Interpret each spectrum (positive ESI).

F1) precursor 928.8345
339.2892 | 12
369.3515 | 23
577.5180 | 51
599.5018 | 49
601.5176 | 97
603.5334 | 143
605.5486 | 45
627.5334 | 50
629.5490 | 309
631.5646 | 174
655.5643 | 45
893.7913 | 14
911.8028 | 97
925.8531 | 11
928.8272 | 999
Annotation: Level 3: TG 56:4 | C59H106O6 | [M+NH4]+. Sum composition; the individual chains are not resolved. RT 10.8 min.
Assigned peaks: 928.8272 precursor; 911.8028 C59H107O6+; 893.7913 C59H105O5+; 655.5643 C43H75O4+; 631.5646 C41H75O4+; 629.5490 C41H73O4+; 627.5334 C41H71O4+; 605.5486 C39H73O4+; 603.5334 C39H71O4+; 601.5176 C39H69O4+; 599.5018 C39H67O4+; 577.5180 C37H69O4+; 369.3515 C27H45+; 339.2892 C21H39O3+

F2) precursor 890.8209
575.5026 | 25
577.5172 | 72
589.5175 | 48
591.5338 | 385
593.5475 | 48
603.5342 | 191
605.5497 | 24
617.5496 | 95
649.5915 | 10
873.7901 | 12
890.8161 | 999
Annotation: Level 3: TG 53:2 | C56H104O6 | [M+NH4]+. RT 10.8 min.
Assigned peaks: 890.8161 precursor; 617.5496 C40H73O4+; 605.5497 C39H73O4+; 603.5342 C39H71O4+; 593.5475 C38H73O4+; 591.5338 C38H71O4+; 589.5175 C38H69O4+; 577.5172 C37H69O4+; 575.5026 C37H67O4+

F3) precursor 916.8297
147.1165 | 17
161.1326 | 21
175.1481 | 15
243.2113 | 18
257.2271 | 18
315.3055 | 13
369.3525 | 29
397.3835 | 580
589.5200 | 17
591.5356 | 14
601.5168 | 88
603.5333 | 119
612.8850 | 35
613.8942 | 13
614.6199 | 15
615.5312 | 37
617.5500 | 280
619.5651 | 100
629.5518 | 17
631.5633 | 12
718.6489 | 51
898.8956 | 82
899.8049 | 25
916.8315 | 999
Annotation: Lipid: TG 55:3 (C58H106O6, [M+NH4]+). RT 10.9 min.
Assigned peaks: 916.8315 precursor; 899.8049 C58H107O6+; 619.5651 C40H75O4+; 617.5500 C40H73O4+; 615.5312 C40H71O4+; 603.5333 C39H71O4+; 601.5168 C39H69O4+; 397.3835 C29H49+; 369.3525 C27H45+

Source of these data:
Organism or sample type: Mus musculus
Study design: Mouse dams were fed control, Mediterranean or Western high-fat diets, with or without bisphenol A, before and during pregnancy and lactation. Offspring were weaned onto control diet and their plasma was profiled by untargeted LC-MS at 10 months. The study asks whether prenatal diet affects metabolic programming.
Material: plasma
Treatment: maternal Western high-fat diet, no BPA
Time: 10 months
Data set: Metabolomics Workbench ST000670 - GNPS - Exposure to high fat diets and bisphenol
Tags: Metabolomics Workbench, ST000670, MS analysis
